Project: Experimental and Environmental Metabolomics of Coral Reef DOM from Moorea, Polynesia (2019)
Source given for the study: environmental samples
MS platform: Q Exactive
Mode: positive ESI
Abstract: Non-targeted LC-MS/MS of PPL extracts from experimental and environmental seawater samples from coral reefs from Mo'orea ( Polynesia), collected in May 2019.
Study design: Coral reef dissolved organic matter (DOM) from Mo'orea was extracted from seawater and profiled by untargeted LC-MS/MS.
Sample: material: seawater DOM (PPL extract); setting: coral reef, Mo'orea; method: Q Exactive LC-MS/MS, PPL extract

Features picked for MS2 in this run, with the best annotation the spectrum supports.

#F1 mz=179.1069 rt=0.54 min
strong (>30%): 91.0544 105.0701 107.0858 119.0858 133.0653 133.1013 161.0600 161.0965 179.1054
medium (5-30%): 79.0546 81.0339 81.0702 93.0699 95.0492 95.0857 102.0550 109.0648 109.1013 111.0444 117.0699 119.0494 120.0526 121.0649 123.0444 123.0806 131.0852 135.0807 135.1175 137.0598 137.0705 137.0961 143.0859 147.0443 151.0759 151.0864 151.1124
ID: The ion is C11H15O2+.
Fragment ions: 79.0546 C6H7+; 81.0339 C5H5O+ (C6H10O lost); 81.0702 C6H9+ (C5H6O2 lost); 91.0544 C7H7+ (C4H8O2 lost); 93.0699 C7H9+ (C4H6O2 lost); 95.0492 C6H7O+ (C5H8O lost); 95.0857 C7H11+ (C4H4O2 lost); 105.0701 C8H9+ (C3H6O2 lost); 107.0858 C8H11+ (C3H4O2 lost); 109.0648 C7H9O+ (C4H6O lost); 109.1013 C8H13+ (C3H2O2 lost); 111.0444 C6H7O2+ (C5H8 lost); 117.0699 C9H9+ (C2H6O2 lost); 119.0494 C8H7O+ (C3H8O lost); 119.0858 C9H11+ (C2H4O2 lost); 121.0649 C8H9O+ (C3H6O lost); 123.0444 C7H7O2+ (C4H8 lost); 123.0806 C8H11O+ (C3H4O lost); 131.0852 C10H11+ (CH4O2 lost); 133.0653 C9H9O+ (C2H6O lost); 133.1013 C10H13+ (CH2O2 lost); 135.0807 C9H11O+ (C2H4O lost); 135.1175 C10H15+ (CO2 lost); 137.0598 C8H9O2+ (C3H6 lost); 137.0961 C9H13O+ (C2H2O lost); 143.0859 C11H11+ (2 H2O lost); 151.0759 C9H11O2+ (C2H4 lost); 151.1124 C10H15O+ (CO lost); 161.0965 C11H13O+ (H2O lost); 179.1054 C11H15O2+ precursor

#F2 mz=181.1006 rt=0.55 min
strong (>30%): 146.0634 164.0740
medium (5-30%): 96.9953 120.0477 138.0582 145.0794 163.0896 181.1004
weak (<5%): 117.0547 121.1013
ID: C6H17N2O2S+; most likely C6H16N2O2S as [M+H]+. No structure assigned.
Fragment ions: 120.0477 C4H10NOS+ (C2H7NO lost); 138.0582 C4H12NO2S+ (C2H5N lost); 145.0794 C6H13N2S+ (2 H2O lost); 146.0634 C6H12NOS+ (H2O + NH3 lost); 163.0896 C6H15N2OS+ (H2O lost); 164.0740 C6H14NO2S+ (NH3 lost); 181.1004 C6H17N2O2S+ precursor

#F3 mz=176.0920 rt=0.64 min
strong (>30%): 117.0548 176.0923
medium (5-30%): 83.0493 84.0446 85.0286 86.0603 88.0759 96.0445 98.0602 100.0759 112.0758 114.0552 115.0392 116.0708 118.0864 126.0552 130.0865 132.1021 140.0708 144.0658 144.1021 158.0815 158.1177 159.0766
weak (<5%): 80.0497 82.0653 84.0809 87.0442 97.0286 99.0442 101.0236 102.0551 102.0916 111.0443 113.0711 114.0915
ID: C7H14NO4+; most likely C7H13NO4 as [M+H]+. No structure assigned.
Chance of each structure for C7H13NO4 [M+H]+: Calistegin B2, OC1C2CCC(O)(N2)C(O)C1O: 0.14; 2-(hydroxymethyl)-1-azabicyclo[4.1.0]heptane-3,4,5-triol, OCC1C(O)C(O)C(O)C2CN12: 0.04; 1-azabicyclo[4.2.0]octane-3,4,5,7-tetrol, OC1CN2CC(O)C2C(O)C1O: 0.04; other: 0.78
Fragment ions: 82.0653 C5H8N+ (C2H6O4 lost); 83.0493 C5H7O+ (C2H7NO3 lost); 84.0446 C4H6NO+ (C3H8O3 lost); 85.0286 C4H5O2+ (C3H9NO2 lost); 86.0603 C4H8NO+ (C3H6O3 lost); 88.0759 C4H10NO+ (C3H4O3 lost); 96.0445 C5H6NO+ (C2H8O3 lost); 98.0602 C5H8NO+ (C2H6O3 lost); 99.0442 C5H7O2+ (C2H7NO2 lost); 100.0759 C5H10NO+ (C2H4O3 lost); 101.0236 C4H5O3+ (C3H9NO lost); 102.0551 C4H8NO2+ (C3H6O2 lost); 112.0758 C6H10NO+ (CH2O2 + H2O lost); 114.0552 C5H8NO2+ (C2H6O2 lost); 114.0915 C6H12NO+ (CH2O3 lost); 115.0392 C5H7O3+ (C2H7NO lost); 116.0708 C5H10NO2+ (C2H4O2 lost); 117.0548 C5H9O3+ (C2H5NO lost); 118.0864 C5H12NO2+ (C2H2O2 lost); 126.0552 C6H8NO2+ (CH6O2 lost); 130.0865 C6H12NO2+ (CH2O2 lost); 132.1021 C6H14NO2+ (CO2 lost); 140.0708 C7H10NO2+ (2 H2O lost); 144.0658 C6H10NO3+ (CH4O lost); 158.0815 C7H12NO3+ (H2O lost); 176.0923 C7H14NO4+ precursor

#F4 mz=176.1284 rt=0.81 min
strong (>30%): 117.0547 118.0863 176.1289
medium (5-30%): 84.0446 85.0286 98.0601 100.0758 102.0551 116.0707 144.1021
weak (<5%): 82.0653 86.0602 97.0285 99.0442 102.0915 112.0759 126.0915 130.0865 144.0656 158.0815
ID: C8H18NO3+; most likely C8H17NO3 as [M+H]+. No structure assigned.
Fragment ions: 84.0446 C4H6NO+ (C4H12O2 lost); 85.0286 C4H5O2+ (C4H13NO lost); 86.0602 C4H8NO+ (C4H10O2 lost); 98.0601 C5H8NO+ (C3H10O2 lost); 100.0758 C5H10NO+ (C3H8O2 lost); 102.0551 C4H8NO2+ (C4H10O lost); 116.0707 C5H10NO2+ (C3H8O lost); 117.0547 C5H9O3+ (C3H9N lost); 118.0863 C5H12NO2+ (C3H6O lost); 126.0915 C7H12NO+ (CH6O2 lost); 130.0865 C6H12NO2+ (C2H6O lost); 144.1021 C7H14NO2+ (CH4O lost); 176.1289 C8H18NO3+ precursor

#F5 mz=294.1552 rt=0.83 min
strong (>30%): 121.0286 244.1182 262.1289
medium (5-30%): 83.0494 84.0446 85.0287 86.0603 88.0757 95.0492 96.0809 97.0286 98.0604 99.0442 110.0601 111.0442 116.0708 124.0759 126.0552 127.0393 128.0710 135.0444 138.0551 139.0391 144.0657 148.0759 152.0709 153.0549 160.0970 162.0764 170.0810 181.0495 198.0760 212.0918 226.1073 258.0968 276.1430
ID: C12H24NO7+; most likely C12H23NO7 as [M+H]+. No structure assigned.
Fragment ions: 83.0494 C5H7O+; 84.0446 C4H6NO+; 85.0287 C4H5O2+; 86.0603 C4H8NO+; 88.0757 C4H10NO+; 95.0492 C6H7O+; 96.0809 C6H10N+; 97.0286 C5H5O2+; 98.0604 C5H8NO+; 99.0442 C5H7O2+; 110.0601 C6H8NO+; 111.0442 C6H7O2+; 116.0708 C5H10NO2+; 121.0286 C7H5O2+; 124.0759 C7H10NO+; 126.0552 C6H8NO2+; 127.0393 C6H7O3+; 128.0710 C6H10NO2+; 135.0444 C8H7O2+; 138.0551 C7H8NO2+; 139.0391 C7H7O3+; 144.0657 C6H10NO3+; 148.0759 C9H10NO+; 152.0709 C8H10NO2+; 153.0549 C8H9O3+; 160.0970 C7H14NO3+; 162.0764 C6H12NO4+; 181.0495 C9H9O4+; 198.0760 C9H12NO4+ (C3H12O3 lost); 212.0918 C10H14NO4+ (C2H10O3 lost); 226.1073 C11H16NO4+ (CH8O3 lost); 244.1182 C11H18NO5+ (CH6O2 lost); 262.1289 C11H20NO6+ (CH4O lost)

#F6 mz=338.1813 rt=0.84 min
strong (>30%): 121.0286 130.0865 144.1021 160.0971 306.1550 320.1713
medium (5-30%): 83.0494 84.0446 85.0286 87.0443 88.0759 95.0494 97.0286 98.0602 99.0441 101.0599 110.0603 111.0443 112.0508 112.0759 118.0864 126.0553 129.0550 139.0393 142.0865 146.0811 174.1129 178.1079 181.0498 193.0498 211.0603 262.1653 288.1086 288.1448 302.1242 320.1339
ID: The ion is C14H28NO8+. Likely class: Organooxygen compounds.
Fragment ions: 83.0494 C5H7O+; 84.0446 C4H6NO+; 85.0286 C4H5O2+; 87.0443 C4H7O2+; 88.0759 C4H10NO+; 95.0494 C6H7O+; 97.0286 C5H5O2+; 98.0602 C5H8NO+; 99.0441 C5H7O2+; 101.0599 C5H9O2+; 110.0603 C6H8NO+; 111.0443 C6H7O2+; 112.0759 C6H10NO+; 118.0864 C5H12NO2+; 121.0286 C7H5O2+; 126.0553 C6H8NO2+; 129.0550 C6H9O3+; 130.0865 C6H12NO2+; 139.0393 C7H7O3+; 142.0865 C7H12NO2+; 144.1021 C7H14NO2+; 146.0811 C6H12NO3+; 160.0971 C7H14NO3+; 174.1129 C8H16NO3+; 178.1079 C7H16NO4+; 181.0498 C9H9O4+; 262.1653 C12H24NO5+ (C2H4O3 lost); 288.1448 C13H22NO6+ (CH6O2 lost); 306.1550 C13H24NO7+ (CH4O lost); 320.1713 C14H26NO7+ (H2O lost)

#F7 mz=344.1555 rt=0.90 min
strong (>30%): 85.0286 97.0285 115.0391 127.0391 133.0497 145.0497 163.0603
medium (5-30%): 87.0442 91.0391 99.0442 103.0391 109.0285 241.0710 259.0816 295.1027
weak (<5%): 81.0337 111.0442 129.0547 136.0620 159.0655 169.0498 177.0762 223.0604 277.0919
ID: C12H26NO10+; most likely C12H22O10 as [M+NH4]+. No structure assigned. Likely class: Organooxygen compounds.
Fragment ions: 81.0337 C5H5O+; 85.0286 C4H5O2+; 87.0442 C4H7O2+; 91.0391 C3H7O3+; 97.0285 C5H5O2+; 99.0442 C5H7O2+; 103.0391 C4H7O3+; 109.0285 C6H5O2+; 115.0391 C5H7O3+; 127.0391 C6H7O3+; 129.0547 C6H9O3+; 133.0497 C5H9O4+; 145.0497 C6H9O4+; 163.0603 C6H11O5+; 169.0498 C8H9O4+; 241.0710 C11H13O6+; 259.0816 C11H15O7+ (CH11NO3 lost); 295.1027 C11H19O9+ (CH7NO lost)

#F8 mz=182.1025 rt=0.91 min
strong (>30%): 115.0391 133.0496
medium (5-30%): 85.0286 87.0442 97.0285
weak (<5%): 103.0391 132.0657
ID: C6H16NO5+; most likely C6H12O5 as [M+NH4]+. No structure assigned. Likely class: Organooxygen compounds.
Chance of each structure for C6H12O5 [M+NH4]+: Methyl alpha-arabinofuranoside, COC1OC(CO)C(O)C1O: 0.23; COC1OCC(O)C(O)C1O: 0.21; 2-(hydroxymethyl)-2-methoxyoxolane-3,4-diol, COC1(CO)OCC(O)C1O: 0.03; 4-(hydroxymethyl)-2-methoxyoxolane-3,4-diol, COC1OCC(O)(CO)C1O (in silico): 0.03; other: 0.50
Fragment ions: 85.0286 C4H5O2+ (C2H11NO3 lost); 87.0442 C4H7O2+ (C2H9NO3 lost); 97.0285 C5H5O2+ (CH11NO3 lost); 103.0391 C4H7O3+ (C2H9NO2 lost); 115.0391 C5H7O3+ (CH9NO2 lost); 133.0496 C5H9O4+ (CH7NO lost)
